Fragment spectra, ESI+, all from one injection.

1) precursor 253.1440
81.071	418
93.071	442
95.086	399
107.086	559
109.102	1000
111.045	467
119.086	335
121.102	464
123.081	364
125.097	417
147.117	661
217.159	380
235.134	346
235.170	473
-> The ion is C14H21O4+. Confidence 1.00. tR 13.9 min.
Annotated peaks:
  81.071: C6H9+
  93.071: C7H9+
  95.086: C7H11+
  107.086: C8H11+
  109.102: C8H13+
  111.045: C6H7O2+
  119.086: C9H11+
  121.102: C9H13+
  123.081: C8H11O+
  125.097: C8H13O+
  147.117: C11H15+
  235.134: C14H19O3+ loss of H2O

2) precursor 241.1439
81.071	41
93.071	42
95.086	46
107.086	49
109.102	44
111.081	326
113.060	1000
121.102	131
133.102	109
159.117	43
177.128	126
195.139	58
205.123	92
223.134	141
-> C13H21O4+; most likely C13H20O4 as [M+H]+. No structure assigned. Confidence 0.77. tR 13.9 min.
Annotated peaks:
  81.071: C6H9+
  93.071: C7H9+
  95.086: C7H11+
  107.086: C8H11+
  109.102: C8H13+
  111.081: C7H11O+
  113.060: C6H9O2+
  121.102: C9H13+
  133.102: C10H13+
  159.117: C12H15+ loss of CH6O4
  177.128: C12H17O+ loss of CH2O2 + H2O
  195.139: C12H19O2+ loss of CH2O2
  205.123: C13H17O2+ loss of 2 H2O
  223.134: C13H19O3+ loss of H2O

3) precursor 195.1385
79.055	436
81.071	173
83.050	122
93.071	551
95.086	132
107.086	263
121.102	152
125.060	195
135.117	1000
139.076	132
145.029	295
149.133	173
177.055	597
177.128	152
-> The ion is C12H19O2+. Confidence 1.00. tR 13.9 min.
Annotated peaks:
  79.055: C6H7+
  81.071: C6H9+
  83.050: C5H7O+
  93.071: C7H9+
  95.086: C7H11+
  107.086: C8H11+ loss of C4H8O2
  121.102: C9H13+ loss of C3H6O2
  125.060: C7H9O2+ loss of C5H10
  135.117: C10H15+ loss of C2H4O2
  139.076: C8H11O2+ loss of C4H8
  149.133: C11H17+ loss of CH2O2
  177.128: C12H17O+ loss of H2O

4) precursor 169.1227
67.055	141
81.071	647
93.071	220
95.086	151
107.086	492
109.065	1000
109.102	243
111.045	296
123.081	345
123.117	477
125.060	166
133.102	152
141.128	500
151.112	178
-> The ion is C10H17O2+. Confidence 1.00. tR 13.9 min.
Annotated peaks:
  67.055: C5H7+
  81.071: C6H9+ loss of C4H8O2
  93.071: C7H9+ loss of C3H8O2
  95.086: C7H11+ loss of C3H6O2
  107.086: C8H11+ loss of C2H6O2
  109.065: C7H9O+ loss of C3H8O
  109.102: C8H13+ loss of C2H4O2
  111.045: C6H7O2+ loss of C4H10
  123.081: C8H11O+ loss of C2H6O
  123.117: C9H15+ loss of CH2O2
  125.060: C7H9O2+ loss of C3H8
  133.102: C10H13+ loss of 2 H2O
  141.128: C9H17O+ loss of CO
  151.112: C10H15O+ loss of H2O

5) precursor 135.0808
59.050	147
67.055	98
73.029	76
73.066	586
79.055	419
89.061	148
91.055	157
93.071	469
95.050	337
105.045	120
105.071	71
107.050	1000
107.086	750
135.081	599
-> The ion is C9H11O+. Confidence 1.00. tR 13.9 min.
Annotated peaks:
  59.050: C3H7O+ loss of C6H4
  67.055: C5H7+ loss of C4H4O
  79.055: C6H7+ loss of C3H4O
  91.055: C7H7+ loss of C2H4O
  93.071: C7H9+ loss of C2H2O
  95.050: C6H7O+ loss of C3H4
  105.071: C8H9+ loss of CH2O
  107.050: C7H7O+ loss of C2H4
  107.086: C8H11+ loss of CO
  135.081: precursor

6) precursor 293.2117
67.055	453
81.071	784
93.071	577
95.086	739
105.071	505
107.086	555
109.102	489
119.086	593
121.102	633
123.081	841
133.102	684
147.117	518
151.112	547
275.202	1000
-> The ion is C18H29O3+. Class: Fatty Acyls. Confidence 1.00. tR 13.9 min.
Annotated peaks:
  67.055: C5H7+
  81.071: C6H9+
  93.071: C7H9+
  95.086: C7H11+
  105.071: C8H9+
  107.086: C8H11+
  109.102: C8H13+
  119.086: C9H11+
  121.102: C9H13+
  123.081: C8H11O+
  133.102: C10H13+
  147.117: C11H15+
  151.112: C10H15O+
  275.202: C18H27O2+ loss of H2O

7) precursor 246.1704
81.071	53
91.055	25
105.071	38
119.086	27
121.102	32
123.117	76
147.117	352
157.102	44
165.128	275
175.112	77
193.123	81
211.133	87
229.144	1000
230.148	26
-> The ion is C12H24NO4+. Class: Fatty Acyls. Confidence 1.00. tR 13.9 min.
Annotated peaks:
  81.071: C6H9+
  123.117: C9H15+
  147.117: C11H15+ loss of CH9NO4
  157.102: C12H13+ loss of H11NO4
  165.128: C11H17O+ loss of CH7NO3
  175.112: C12H15O+ loss of H9NO3
  193.123: C12H17O2+ loss of 2 H2O + NH3
  211.133: C12H19O3+ loss of H2O + NH3
  229.144: C12H21O4+ loss of NH3

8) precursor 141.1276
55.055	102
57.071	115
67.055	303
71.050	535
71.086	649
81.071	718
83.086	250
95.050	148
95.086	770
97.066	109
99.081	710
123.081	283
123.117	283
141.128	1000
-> The ion is C9H17O+. Confidence 1.00. Co-elutes with scan 4, which gives this ion as a fragment: possibly formed in the source. tR 13.9 min.
Annotated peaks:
  55.055: C4H7+ loss of C5H10O
  57.071: C4H9+ loss of C5H8O
  67.055: C5H7+ loss of C4H10O
  71.050: C4H7O+ loss of C5H10
  71.086: C5H11+ loss of C4H6O
  81.071: C6H9+ loss of C3H8O
  83.086: C6H11+ loss of C3H6O
  95.086: C7H11+ loss of C2H6O
  97.066: C6H9O+ loss of C3H8
  99.081: C6H11O+ loss of C3H6
  123.117: C9H15+ loss of H2O
  141.128: precursor

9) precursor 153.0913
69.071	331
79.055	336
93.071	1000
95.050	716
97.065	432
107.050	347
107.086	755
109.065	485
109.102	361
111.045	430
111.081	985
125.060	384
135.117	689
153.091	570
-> The ion is C9H13O2+. Confidence 1.00. tR 13.9 min.
Annotated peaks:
  69.071: C5H9+ loss of C4H4O2
  79.055: C6H7+ loss of C3H6O2
  93.071: C7H9+ loss of C2H4O2
  95.050: C6H7O+ loss of C3H6O
  97.065: C6H9O+ loss of C3H4O
  107.050: C7H7O+ loss of C2H6O
  107.086: C8H11+ loss of CH2O2
  109.065: C7H9O+ loss of C2H4O
  109.102: C8H13+ loss of CO2
  111.045: C6H7O2+ loss of C3H6
  111.081: C7H11O+ loss of C2H2O
  125.060: C7H9O2+ loss of C2H4
  153.091: precursor

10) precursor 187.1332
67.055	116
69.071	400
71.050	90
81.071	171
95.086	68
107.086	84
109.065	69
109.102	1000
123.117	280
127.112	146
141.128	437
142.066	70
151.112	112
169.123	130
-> The ion is C10H19O3+. Confidence 1.00. tR 14.0 min.
Annotated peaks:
  67.055: C5H7+
  69.071: C5H9+
  71.050: C4H7O+
  81.071: C6H9+
  95.086: C7H11+ loss of C3H8O3
  107.086: C8H11+ loss of C2H8O3
  109.065: C7H9O+ loss of C3H10O2
  109.102: C8H13+ loss of C2H6O3
  123.117: C9H15+ loss of CH2O2 + H2O
  127.112: C8H15O+ loss of C2H4O2
  141.128: C9H17O+ loss of CH2O2
  151.112: C10H15O+ loss of 2 H2O
  169.123: C10H17O2+ loss of H2O

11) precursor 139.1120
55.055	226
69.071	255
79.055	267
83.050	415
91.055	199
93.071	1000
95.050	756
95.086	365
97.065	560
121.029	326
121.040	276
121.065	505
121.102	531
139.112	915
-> The ion is C9H15O+. Confidence 1.00. tR 14.0 min.
Annotated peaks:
  55.055: C4H7+ loss of C5H8O
  69.071: C5H9+ loss of C4H6O
  79.055: C6H7+ loss of C3H8O
  83.050: C5H7O+ loss of C4H8
  91.055: C7H7+ loss of C2H8O
  93.071: C7H9+ loss of C2H6O
  95.050: C6H7O+ loss of C3H8
  95.086: C7H11+ loss of C2H4O
  97.065: C6H9O+ loss of C3H6
  121.102: C9H13+ loss of H2O
  139.112: precursor

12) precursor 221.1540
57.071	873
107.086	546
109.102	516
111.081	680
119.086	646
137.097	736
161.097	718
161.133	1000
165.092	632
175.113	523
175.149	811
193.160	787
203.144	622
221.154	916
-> The ion is C14H21O2+. Confidence 1.00. tR 14.0 min.
Annotated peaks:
  57.071: C4H9+
  107.086: C8H11+
  109.102: C8H13+
  111.081: C7H11O+
  119.086: C9H11+
  137.097: C9H13O+ loss of C5H8O
  161.097: C11H13O+ loss of C3H8O
  161.133: C12H17+ loss of C2H4O2
  165.092: C10H13O2+ loss of C4H8
  175.113: C12H15O+ loss of C2H6O
  175.149: C13H19+ loss of CH2O2
  193.160: C13H21O+ loss of CO
  203.144: C14H19O+ loss of H2O
  221.154: precursor

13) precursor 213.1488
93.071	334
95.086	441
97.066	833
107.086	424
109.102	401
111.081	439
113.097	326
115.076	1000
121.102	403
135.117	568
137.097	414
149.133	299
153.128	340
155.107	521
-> C12H21O3+; most likely C12H20O3 as [M+H]+. No structure assigned. Confidence 0.92. tR 14.0 min.
Annotated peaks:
  93.071: C7H9+
  95.086: C7H11+
  97.066: C6H9O+
  107.086: C8H11+
  109.102: C8H13+
  111.081: C7H11O+
  113.097: C7H13O+
  115.076: C6H11O2+ loss of C6H10O
  121.102: C9H13+ loss of C3H8O3
  135.117: C10H15+ loss of C2H6O3
  137.097: C9H13O+ loss of C3H8O2
  149.133: C11H17+ loss of CH2O2 + H2O
  153.128: C10H17O+ loss of C2H4O2
  155.107: C9H15O2+ loss of C3H6O

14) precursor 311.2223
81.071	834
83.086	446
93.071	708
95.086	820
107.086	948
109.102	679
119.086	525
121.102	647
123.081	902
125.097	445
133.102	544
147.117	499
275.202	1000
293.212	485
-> The ion is C18H31O4+. Class: Fatty Acyls. Confidence 1.00. tR 14.0 min.
Annotated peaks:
  81.071: C6H9+
  83.086: C6H11+
  93.071: C7H9+
  95.086: C7H11+
  107.086: C8H11+
  109.102: C8H13+
  119.086: C9H11+
  121.102: C9H13+
  123.081: C8H11O+
  125.097: C8H13O+
  133.102: C10H13+
  147.117: C11H15+
  275.202: C18H27O2+ loss of 2 H2O
  293.212: C18H29O3+ loss of H2O

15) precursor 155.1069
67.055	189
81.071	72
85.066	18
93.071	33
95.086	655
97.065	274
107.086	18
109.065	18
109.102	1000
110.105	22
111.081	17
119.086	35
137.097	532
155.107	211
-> The ion is C9H15O2+. Confidence 1.00. tR 14.0 min.
Annotated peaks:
  67.055: C5H7+ loss of C4H8O2
  81.071: C6H9+ loss of C3H6O2
  95.086: C7H11+ loss of C2H4O2
  97.065: C6H9O+ loss of C3H6O
  109.102: C8H13+ loss of CH2O2
  137.097: C9H13O+ loss of H2O
  155.107: precursor

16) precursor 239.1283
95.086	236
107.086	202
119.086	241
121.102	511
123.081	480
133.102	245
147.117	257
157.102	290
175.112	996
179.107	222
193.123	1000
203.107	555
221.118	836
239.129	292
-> C13H19O4+; most likely C13H18O4 as [M+H]+. No structure assigned. Confidence 0.81. tR 14.0 min.
Annotated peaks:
  95.086: C7H11+
  107.086: C8H11+
  119.086: C9H11+
  121.102: C9H13+
  123.081: C8H11O+
  133.102: C10H13+
  147.117: C11H15+ loss of C2H4O4
  157.102: C12H13+ loss of CH6O4
  175.112: C12H15O+ loss of CH2O2 + H2O
  179.107: C11H15O2+ loss of C2H4O2
  193.123: C12H17O2+ loss of CH2O2
  203.107: C13H15O2+ loss of 2 H2O
  221.118: C13H17O3+ loss of H2O
  239.129: precursor

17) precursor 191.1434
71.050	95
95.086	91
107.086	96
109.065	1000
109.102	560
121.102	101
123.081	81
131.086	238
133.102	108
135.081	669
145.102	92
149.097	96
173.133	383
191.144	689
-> The ion is C13H19O+. Confidence 1.00. tR 14.0 min.
Annotated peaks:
  71.050: C4H7O+
  95.086: C7H11+ loss of C6H8O
  107.086: C8H11+ loss of C5H8O
  109.065: C7H9O+ loss of C6H10
  109.102: C8H13+ loss of C5H6O
  121.102: C9H13+ loss of C4H6O
  123.081: C8H11O+ loss of C5H8
  131.086: C10H11+ loss of C3H8O
  133.102: C10H13+ loss of C3H6O
  135.081: C9H11O+ loss of C4H8
  145.102: C11H13+ loss of C2H6O
  149.097: C10H13O+ loss of C3H6
  173.133: C13H17+ loss of H2O
  191.144: precursor

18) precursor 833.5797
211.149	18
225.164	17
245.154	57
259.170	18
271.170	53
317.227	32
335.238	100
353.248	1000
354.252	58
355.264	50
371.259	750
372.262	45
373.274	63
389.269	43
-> Unknown. tR 14.1 min.

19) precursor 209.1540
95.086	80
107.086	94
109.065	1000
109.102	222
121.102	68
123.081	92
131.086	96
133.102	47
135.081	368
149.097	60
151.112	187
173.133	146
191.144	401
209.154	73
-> The ion is C13H21O2+. Confidence 1.00. tR 14.1 min.
Annotated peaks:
  95.086: C7H11+
  107.086: C8H11+
  109.065: C7H9O+
  109.102: C8H13+
  121.102: C9H13+ loss of C4H8O2
  123.081: C8H11O+ loss of C5H10O
  131.086: C10H11+ loss of C3H10O2
  133.102: C10H13+ loss of C3H8O2
  135.081: C9H11O+ loss of C4H10O
  149.097: C10H13O+ loss of C3H8O
  151.112: C10H15O+ loss of C3H6O
  173.133: C13H17+ loss of 2 H2O
  191.144: C13H19O+ loss of H2O
  209.154: precursor

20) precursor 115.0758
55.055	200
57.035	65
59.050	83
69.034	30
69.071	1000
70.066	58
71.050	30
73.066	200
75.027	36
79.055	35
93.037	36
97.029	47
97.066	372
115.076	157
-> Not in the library, but it fragments like Mevalolactone (CC1(O)CCOC(=O)C1) offset by -15.9949 = -O. Ion C6H11O2+, neutral C6H10O2. Probably one oxygen fewer (a deoxy form); the site is not known. The scaffold is a hypothesis. tR 14.1 min.
Annotated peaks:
  55.055: C4H7+ loss of C2H4O2
  59.050: C3H7O+ loss of C3H4O
  69.034: C4H5O+ loss of C2H6O
  69.071: C5H9+ loss of CH2O2
  71.050: C4H7O+ loss of C2H4O
  73.066: C4H9O+ loss of C2H2O
  79.055: C6H7+ loss of 2 H2O
  97.066: C6H9O+ loss of H2O
  115.076: precursor

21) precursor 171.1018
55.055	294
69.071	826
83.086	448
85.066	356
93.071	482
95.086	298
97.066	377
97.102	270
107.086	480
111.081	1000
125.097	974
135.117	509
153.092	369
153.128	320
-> C9H15O3+; most likely C9H14O3 as [M+H]+. No structure assigned. Confidence 0.95. tR 14.1 min.
Candidates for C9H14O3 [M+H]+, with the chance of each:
  18% 4-hydroxybut-2-enyl 2-methylbut-2-enoate, CC=C(C)C(=O)OCC=CCO
  4% [(Z)-hex-2-enyl] 2-oxopropanoate, CCCC=CCOC(=O)C(C)=O
  78% none of these
Annotated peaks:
  55.055: C4H7+
  69.071: C5H9+
  83.086: C6H11+ loss of C3H4O3
  85.066: C5H9O+ loss of C4H6O2
  93.071: C7H9+ loss of C2H6O3
  95.086: C7H11+ loss of C2H4O3
  97.066: C6H9O+ loss of C3H6O2
  97.102: C7H13+ loss of C2H2O3
  107.086: C8H11+ loss of CH2O2 + H2O
  111.081: C7H11O+ loss of C2H4O2
  125.097: C8H13O+ loss of CH2O2
  153.092: C9H13O2+ loss of H2O

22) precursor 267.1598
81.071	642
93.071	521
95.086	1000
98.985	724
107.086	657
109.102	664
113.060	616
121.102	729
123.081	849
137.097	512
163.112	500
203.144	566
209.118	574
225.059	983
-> The ion is C15H23O4+. Confidence 1.00. tR 14.1 min.
Candidates, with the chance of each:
  8% Dihydroartemisinin, CC1CCC2C(C)C(O)OC3OC4(C)CCC1C32OO4 as [M+H-H2O]+
  5% CC1=COC2OC3(C)CCC4C(C)CCC1C24OO3 as [M+H]+
  4% Deoxyartemisinin, CC1CCC2C(C)C(=O)OC3OC4(C)CCC1C32O4 as [M+H]+
  83% none of these
Annotated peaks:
  81.071: C6H9+
  93.071: C7H9+
  95.086: C7H11+
  107.086: C8H11+
  109.102: C8H13+
  113.060: C6H9O2+
  121.102: C9H13+
  123.081: C8H11O+
  137.097: C9H13O+
  163.112: C11H15O+
  203.144: C14H19O+ loss of CH2O2 + H2O
  209.118: C12H17O3+ loss of C3H6O

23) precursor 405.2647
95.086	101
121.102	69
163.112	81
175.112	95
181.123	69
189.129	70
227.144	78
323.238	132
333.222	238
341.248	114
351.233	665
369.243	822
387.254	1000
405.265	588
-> C24H37O5+; most likely C24H36O5 as [M+H]+. No structure assigned. Confidence 0.84. tR 14.1 min.
Candidates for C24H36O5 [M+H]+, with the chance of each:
  15% 12alpha-hydroxy-3,7-diketocholanic acid, CC(CCC(=O)O)C1CCC2C3C(=O)CC4CC(=O)CCC4(C)C3CC(O)C12C
  9% 3alpha,12alpha-Dihydroxy-6-oxo-5beta-chol-7-en-24-oic Acid, CC(CCC(=O)O)C1CCC2C3=CC(=O)C4CC(O)CCC4(C)C3CC(O)C21C
  4% 6,7-diketolithocholic acid, CC(CCC(=O)O)C1CCC2C3C(=O)C(=O)C4CC(O)CCC4(C)C3CCC12C
  4% 3alpha-Hydroxy-1,7-dioxo-5beta-cholan-24-oic Acid, CC(CCC(=O)O)C1CCC2C3C(=O)CC4CC(O)CC(=O)C4(C)C3CCC12C
  3% 2beta,3beta-Dihydroxy-6-oxo-5alpha-chol-7-en-24-oic acid, CC(CCC(=O)O)C1CCC2C3=CC(=O)C4CC(O)C(O)CC4(C)C3CCC21C
  65% none of these
Annotated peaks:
  95.086: C7H11+
  121.102: C9H13+
  163.112: C11H15O+
  175.112: C12H15O+
  181.123: C11H17O2+
  189.129: C13H17O+
  227.144: C16H19O+
  323.238: C23H31O+ loss of CH6O4
  333.222: C24H29O+ loss of H8O4
  341.248: C23H33O2+ loss of CH2O2 + H2O
  351.233: C24H31O2+ loss of 3 H2O
  369.243: C24H33O3+ loss of 2 H2O
  387.254: C24H35O4+ loss of H2O
  405.265: precursor

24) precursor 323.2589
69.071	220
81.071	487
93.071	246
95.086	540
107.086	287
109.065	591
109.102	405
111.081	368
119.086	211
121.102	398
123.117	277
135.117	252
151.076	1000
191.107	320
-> The ion is C20H35O3+. Confidence 1.00. tR 14.1 min.
Annotated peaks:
  69.071: C5H9+
  81.071: C6H9+
  93.071: C7H9+
  95.086: C7H11+
  107.086: C8H11+
  109.065: C7H9O+
  109.102: C8H13+
  111.081: C7H11O+
  119.086: C9H11+
  121.102: C9H13+
  123.117: C9H15+
  135.117: C10H15+
  151.076: C9H11O2+

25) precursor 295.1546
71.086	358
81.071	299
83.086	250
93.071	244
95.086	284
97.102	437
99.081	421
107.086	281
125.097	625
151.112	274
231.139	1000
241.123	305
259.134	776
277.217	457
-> C16H23O5+; most likely C16H22O5 as [M+H]+. No structure assigned. Confidence 0.85. tR 14.1 min.
Annotated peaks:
  71.086: C5H11+
  81.071: C6H9+
  83.086: C6H11+
  93.071: C7H9+
  95.086: C7H11+
  97.102: C7H13+
  99.081: C6H11O+
  107.086: C8H11+
  125.097: C8H13O+
  151.112: C10H15O+
  231.139: C15H19O2+ loss of CH2O2 + H2O
  241.123: C16H17O2+ loss of 3 H2O
  259.134: C16H19O3+ loss of 2 H2O

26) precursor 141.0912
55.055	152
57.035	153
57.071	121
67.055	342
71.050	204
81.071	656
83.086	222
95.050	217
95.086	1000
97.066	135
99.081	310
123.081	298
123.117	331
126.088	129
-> C8H13O2+; most likely C8H12O2 as [M+H]+. No structure assigned. Confidence 0.81. tR 14.1 min.
Annotated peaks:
  55.055: C4H7+ loss of C4H6O2
  57.035: C3H5O+ loss of C5H8O
  57.071: C4H9+ loss of C4H4O2
  67.055: C5H7+ loss of C3H6O2
  71.050: C4H7O+ loss of C4H6O
  81.071: C6H9+ loss of C2H4O2
  83.086: C6H11+ loss of C2H2O2
  95.050: C6H7O+ loss of C2H6O
  95.086: C7H11+ loss of CH2O2
  97.066: C6H9O+ loss of C2H4O
  99.081: C6H11O+ loss of C2H2O
  123.081: C8H11O+ loss of H2O

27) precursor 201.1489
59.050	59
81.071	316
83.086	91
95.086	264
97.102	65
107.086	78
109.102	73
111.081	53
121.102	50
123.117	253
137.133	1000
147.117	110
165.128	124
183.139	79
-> C11H21O3+; most likely C11H20O3 as [M+H]+. No structure assigned. Confidence 0.98. tR 14.1 min.
Annotated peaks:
  59.050: C3H7O+
  81.071: C6H9+
  83.086: C6H11+
  95.086: C7H11+
  97.102: C7H13+
  107.086: C8H11+ loss of C3H10O3
  109.102: C8H13+ loss of C3H8O3
  111.081: C7H11O+ loss of C4H10O2
  121.102: C9H13+ loss of C2H8O3
  123.117: C9H15+ loss of C2H6O3
  137.133: C10H17+ loss of CH2O2 + H2O
  147.117: C11H15+ loss of 3 H2O
  165.128: C11H17O+ loss of 2 H2O
  183.139: C11H19O2+ loss of H2O

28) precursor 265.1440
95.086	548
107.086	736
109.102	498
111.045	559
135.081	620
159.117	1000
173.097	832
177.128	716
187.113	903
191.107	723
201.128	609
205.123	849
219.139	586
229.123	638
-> The ion is C15H21O4+. Confidence 1.00. tR 14.1 min.
Annotated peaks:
  95.086: C7H11+
  107.086: C8H11+
  109.102: C8H13+
  111.045: C6H7O2+
  135.081: C9H11O+
  159.117: C12H15+
  173.097: C12H13O+ loss of C3H8O3
  177.128: C12H17O+ loss of C3H4O3
  187.113: C13H15O+ loss of C2H6O3
  191.107: C12H15O2+ loss of C3H6O2
  201.128: C14H17O+ loss of CH2O2 + H2O
  205.123: C13H17O2+ loss of C2H4O2
  219.139: C14H19O2+ loss of CH2O2
  229.123: C15H17O2+ loss of 2 H2O

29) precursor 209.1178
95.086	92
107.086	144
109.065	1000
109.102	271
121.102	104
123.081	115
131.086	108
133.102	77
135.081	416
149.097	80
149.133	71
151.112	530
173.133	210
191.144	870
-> The ion is C12H17O3+. Confidence 0.99. tR 14.1 min.
Annotated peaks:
  95.086: C7H11+
  107.086: C8H11+
  109.065: C7H9O+
  109.102: C8H13+
  121.102: C9H13+ loss of C3H4O3
  123.081: C8H11O+ loss of C4H6O2
  131.086: C10H11+ loss of C2H6O3
  133.102: C10H13+ loss of C2H4O3
  135.081: C9H11O+ loss of C3H6O2
  149.097: C10H13O+ loss of C2H4O2
  151.112: C10H15O+ loss of C2H2O2

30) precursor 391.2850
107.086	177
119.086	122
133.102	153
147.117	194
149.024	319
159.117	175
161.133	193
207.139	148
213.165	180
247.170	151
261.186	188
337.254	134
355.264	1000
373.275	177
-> cholic acid, C24H40O5, [M+H-H2O]+, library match (level 2). SMILES CC(CCC(=O)O)C1CCC2C3C(O)CC4CC(O)CCC4(C)C3CC(O)C12C. (Lipids and lipid-like molecules / Steroids and steroid derivatives). tR 14.2 min.
Annotated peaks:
  107.086: C8H11+
  119.086: C9H11+
  133.102: C10H13+
  147.117: C11H15+
  159.117: C12H15+
  161.133: C12H17+
  207.139: C13H19O2+
  213.165: C16H21+
  247.170: C16H23O2+
  261.186: C17H25O2+
  337.254: C24H33O+ loss of 3 H2O
  355.264: C24H35O2+ loss of 2 H2O
  373.275: C24H37O3+ loss of H2O

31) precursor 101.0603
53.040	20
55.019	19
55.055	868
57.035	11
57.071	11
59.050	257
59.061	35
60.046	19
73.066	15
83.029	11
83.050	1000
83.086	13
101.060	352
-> C5H9O2+; most likely C5H8O2 as [M+H]+. No structure assigned. Class: Lactones. Confidence 0.96. tR 14.2 min.
Candidates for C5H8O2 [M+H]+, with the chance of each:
  24% 5-valerolactone, O=C1CCCCO1
  9% pent-2-enoic acid, CCC=CC(=O)O
  5% 4-ethyloxetan-2-one, CCC1CC(=O)O1
  62% none of these
Annotated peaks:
  55.055: C4H7+ loss of CH2O2
  59.050: C3H7O+ loss of C2H2O
  83.050: C5H7O+ loss of H2O
  101.060: precursor

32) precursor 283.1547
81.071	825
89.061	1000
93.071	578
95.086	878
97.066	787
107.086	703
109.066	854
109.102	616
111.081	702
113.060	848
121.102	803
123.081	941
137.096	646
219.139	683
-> C15H23O5+; most likely C15H22O5 as [M+H]+. No structure assigned. Confidence 0.98. tR 14.2 min.
Candidates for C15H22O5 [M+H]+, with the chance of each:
  7% artemisinin, CC1CCC2C(C)C(=O)OC3OC4(C)CCC1C32OO4
  7% CC(C=CC1(O)C2(C)COC1(C)CC(O)C2)=CC(=O)O
  3% CC(=O)OC1CCC(C)(C)C23C=CC(C)(OO2)OC13C
  83% none of these
Annotated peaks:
  81.071: C6H9+
  89.061: C4H9O2+
  93.071: C7H9+
  95.086: C7H11+
  97.066: C6H9O+
  107.086: C8H11+
  109.066: C7H9O+
  109.102: C8H13+
  111.081: C7H11O+
  113.060: C6H9O2+
  121.102: C9H13+
  123.081: C8H11O+
  137.096: C9H13O+
  219.139: C14H19O2+ loss of CH2O2 + H2O

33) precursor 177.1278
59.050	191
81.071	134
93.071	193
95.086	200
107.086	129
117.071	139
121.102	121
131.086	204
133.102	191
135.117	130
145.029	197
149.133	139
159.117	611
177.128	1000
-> The ion is C12H17O+. Possibly formed in the source. Confidence 1.00. tR 14.2 min.
Annotated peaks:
  59.050: C3H7O+
  81.071: C6H9+ loss of C6H8O
  93.071: C7H9+ loss of C5H8O
  95.086: C7H11+ loss of C5H6O
  107.086: C8H11+ loss of C4H6O
  117.071: C9H9+ loss of C3H8O
  121.102: C9H13+ loss of C3H4O
  131.086: C10H11+ loss of C2H6O
  133.102: C10H13+ loss of C2H4O
  135.117: C10H15+ loss of C2H2O
  149.133: C11H17+ loss of CO
  159.117: C12H15+ loss of H2O
  177.128: precursor

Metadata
Species: Mus musculus
MS platform: Q-Exactive
Study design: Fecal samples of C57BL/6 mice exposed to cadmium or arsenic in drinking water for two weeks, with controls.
Time: 2 weeks exposure
Material: feces
Strain: C57BL/6
Method: nanoLC Q-Exactive positive DDA
Medium: drinking water
Data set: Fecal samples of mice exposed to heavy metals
